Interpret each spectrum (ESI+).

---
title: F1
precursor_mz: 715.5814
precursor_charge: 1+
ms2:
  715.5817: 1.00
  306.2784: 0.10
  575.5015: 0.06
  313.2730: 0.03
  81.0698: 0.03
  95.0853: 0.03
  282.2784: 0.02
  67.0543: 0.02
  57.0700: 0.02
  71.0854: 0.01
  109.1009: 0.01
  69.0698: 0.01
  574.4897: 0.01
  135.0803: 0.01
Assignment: Formula C40H78N2O8 ([M+H]+), rings plus double bonds: 3. No structure assigned. RT 466 s.
Peak formulas, by exact mass: 57.0700: C4H9+; 67.0543: C5H7+; 69.0698: C5H9+; 71.0854: C5H11+; 81.0698: C6H9+; 95.0853: C7H11+; 109.1009: C8H13+; 135.0803: C9H11O+; 282.2784: C18H36NO+; 306.2784: C20H36NO+; 313.2730: C19H37O3+; 575.5015: C37H67O4+; 715.5817: C40H79N2O8+ precursor

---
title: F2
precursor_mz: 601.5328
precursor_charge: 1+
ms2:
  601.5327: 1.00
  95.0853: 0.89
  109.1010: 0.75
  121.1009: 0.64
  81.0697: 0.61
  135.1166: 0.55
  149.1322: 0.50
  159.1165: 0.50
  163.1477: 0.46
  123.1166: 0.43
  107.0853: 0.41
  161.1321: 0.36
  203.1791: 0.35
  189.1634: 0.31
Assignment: Level 4: C43H69O+. RT 476 s.
Peak formulas, by exact mass: 81.0697: C6H9+; 95.0853: C7H11+; 107.0853: C8H11+; 109.1010: C8H13+; 121.1009: C9H13+; 123.1166: C9H15+; 135.1166: C10H15+; 149.1322: C11H17+; 159.1165: C12H15+; 161.1321: C12H17+; 163.1477: C12H19+; 189.1634: C14H21+; 203.1791: C15H23+; 601.5327: C43H69O+ precursor

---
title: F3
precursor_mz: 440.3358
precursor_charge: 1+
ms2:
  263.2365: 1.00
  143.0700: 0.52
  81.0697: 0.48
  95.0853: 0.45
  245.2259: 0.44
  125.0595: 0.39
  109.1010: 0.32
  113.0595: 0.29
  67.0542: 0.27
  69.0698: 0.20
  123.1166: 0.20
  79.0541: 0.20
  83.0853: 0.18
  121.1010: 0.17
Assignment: Composition C25H46NO5+; not identified further. RT 484 s.
Peak formulas, by exact mass: 67.0542: C5H7+; 69.0698: C5H9+; 79.0541: C6H7+; 81.0697: C6H9+; 83.0853: C6H11+; 95.0853: C7H11+; 109.1010: C8H13+; 113.0595: C6H9O2+; 121.1010: C9H13+; 123.1166: C9H15+; 125.0595: C7H9O2+; 143.0700: C7H11O3+; 245.2259: C18H29+; 263.2365: C18H31O+

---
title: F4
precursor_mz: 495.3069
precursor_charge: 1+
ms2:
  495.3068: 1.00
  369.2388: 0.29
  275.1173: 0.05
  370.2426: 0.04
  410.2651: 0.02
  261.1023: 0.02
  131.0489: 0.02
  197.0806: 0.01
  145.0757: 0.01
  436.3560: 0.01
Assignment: Composition C29H44NaO5+; not identified further. This ion alone may not settle the call. RT 490 s.
Peak formulas, by exact mass: 131.0489: C9H7O+; 197.0806: C10H13O4+; 369.2388: C22H34NaO3+; 495.3068: C29H44NaO5+ precursor

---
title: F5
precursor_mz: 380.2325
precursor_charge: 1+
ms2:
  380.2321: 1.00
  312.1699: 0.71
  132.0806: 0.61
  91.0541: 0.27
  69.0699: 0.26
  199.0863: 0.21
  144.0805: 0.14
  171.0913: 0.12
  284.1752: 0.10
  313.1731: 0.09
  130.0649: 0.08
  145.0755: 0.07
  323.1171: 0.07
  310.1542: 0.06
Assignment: C23H30N3O2+; most likely C23H29N3O2 as [M+H]+. No structure assigned. RT 505 s.
Peak formulas, by exact mass: 69.0699: C5H9+; 91.0541: C7H7+; 130.0649: C9H8N+; 132.0806: C9H10N+; 144.0805: C10H10N+; 145.0755: C9H9N2+; 171.0913: C11H11N2+; 199.0863: C12H11N2O+; 284.1752: C17H22N3O+ loss of C6H8O; 310.1542: C18H20N3O2+ loss of C5H10; 312.1699: C18H22N3O2+ loss of C5H8; 380.2321: C23H30N3O2+ precursor

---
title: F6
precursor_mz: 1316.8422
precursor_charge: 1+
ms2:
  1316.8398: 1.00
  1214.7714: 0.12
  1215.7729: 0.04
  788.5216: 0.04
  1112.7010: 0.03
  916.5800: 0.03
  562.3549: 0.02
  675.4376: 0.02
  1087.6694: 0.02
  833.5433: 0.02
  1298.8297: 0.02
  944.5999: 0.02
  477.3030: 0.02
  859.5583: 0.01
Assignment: No confident match or formula. RT 517 s.

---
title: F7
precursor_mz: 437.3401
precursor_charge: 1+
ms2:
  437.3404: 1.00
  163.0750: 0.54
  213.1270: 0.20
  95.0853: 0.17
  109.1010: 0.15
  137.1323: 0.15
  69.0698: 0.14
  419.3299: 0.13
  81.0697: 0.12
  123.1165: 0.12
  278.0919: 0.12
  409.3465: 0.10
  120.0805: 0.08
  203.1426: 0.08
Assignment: Formula only (level 4): ion C30H45O2+; adduct uncertain. RT 522 s.
Peak formulas, by exact mass: 69.0698: C5H9+; 81.0697: C6H9+; 95.0853: C7H11+; 109.1010: C8H13+; 123.1165: C9H15+; 137.1323: C10H17+; 163.0750: C10H11O2+; 203.1426: C14H19O+; 213.1270: C15H17O+; 409.3465: C29H45O+ loss of CO; 419.3299: C30H43O+ loss of H2O; 437.3404: C30H45O2+ precursor

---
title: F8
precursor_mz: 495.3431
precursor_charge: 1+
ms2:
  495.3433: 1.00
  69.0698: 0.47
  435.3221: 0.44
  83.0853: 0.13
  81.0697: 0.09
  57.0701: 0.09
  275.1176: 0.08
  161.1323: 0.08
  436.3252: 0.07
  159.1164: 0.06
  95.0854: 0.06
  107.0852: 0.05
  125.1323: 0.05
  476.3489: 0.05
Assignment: C30H48NaO4+; most likely C30H48O4 as [M+Na]+. No structure assigned. Likely class: Steroids and steroid derivatives. RT 523 s.
Peak formulas, by exact mass: 57.0701: C4H9+; 69.0698: C5H9+; 81.0697: C6H9+; 83.0853: C6H11+; 95.0854: C7H11+; 107.0852: C8H11+; 125.1323: C9H17+; 159.1164: C12H15+; 161.1323: C12H17+; 435.3221: C28H44NaO2+ loss of C2H4O2; 495.3433: C30H48NaO4+ precursor

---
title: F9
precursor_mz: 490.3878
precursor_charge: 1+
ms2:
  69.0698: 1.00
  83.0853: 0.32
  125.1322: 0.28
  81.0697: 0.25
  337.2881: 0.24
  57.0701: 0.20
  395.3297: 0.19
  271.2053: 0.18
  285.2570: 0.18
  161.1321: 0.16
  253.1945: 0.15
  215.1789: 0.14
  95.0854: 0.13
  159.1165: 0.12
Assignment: C30H52NO4+; most likely C30H48O4 as [M+NH4]+. No structure assigned. RT 523 s.
Peak formulas, by exact mass: 57.0701: C4H9+; 69.0698: C5H9+; 81.0697: C6H9+; 83.0853: C6H11+; 95.0854: C7H11+; 125.1322: C9H17+; 159.1165: C12H15+; 161.1321: C12H17+; 215.1789: C16H23+; 253.1945: C19H25+; 271.2053: C19H27O+; 285.2570: C21H33+; 395.3297: C28H43O+ loss of C2H9NO3

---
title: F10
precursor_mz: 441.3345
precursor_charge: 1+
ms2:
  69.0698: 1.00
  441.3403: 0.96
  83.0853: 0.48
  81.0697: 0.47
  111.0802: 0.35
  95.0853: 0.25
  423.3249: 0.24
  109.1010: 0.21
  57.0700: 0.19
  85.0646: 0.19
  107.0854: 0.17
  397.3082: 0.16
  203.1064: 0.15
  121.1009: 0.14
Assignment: Unassigned. RT 532 s.

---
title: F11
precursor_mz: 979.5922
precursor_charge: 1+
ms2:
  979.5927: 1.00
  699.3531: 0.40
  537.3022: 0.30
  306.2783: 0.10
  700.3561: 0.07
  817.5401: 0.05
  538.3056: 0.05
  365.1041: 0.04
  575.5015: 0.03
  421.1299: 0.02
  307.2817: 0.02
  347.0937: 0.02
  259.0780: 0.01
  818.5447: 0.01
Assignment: Unknown. RT 539 s.

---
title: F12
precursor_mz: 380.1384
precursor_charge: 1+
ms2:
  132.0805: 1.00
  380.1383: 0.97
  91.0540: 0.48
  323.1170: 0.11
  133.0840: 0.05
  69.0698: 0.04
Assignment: Composition C24H18N3O2+; not identified further. RT 540 s.
Peak formulas, by exact mass: 91.0540: C7H7+; 132.0805: C9H10N+; 323.1170: C22H15N2O+ loss of C2H3NO; 380.1383: C24H18N3O2+ precursor

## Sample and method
Source given for the study: Alternaria
Mass spectrometer: Q Exactive
Sample metadata: time: 3 weeks; material: fungal culture extract; extract: ethyl acetate; method: C18 reverse phase, positive ESI, Q Exactive
Title: Chemical and Genetic Fungal Diversity
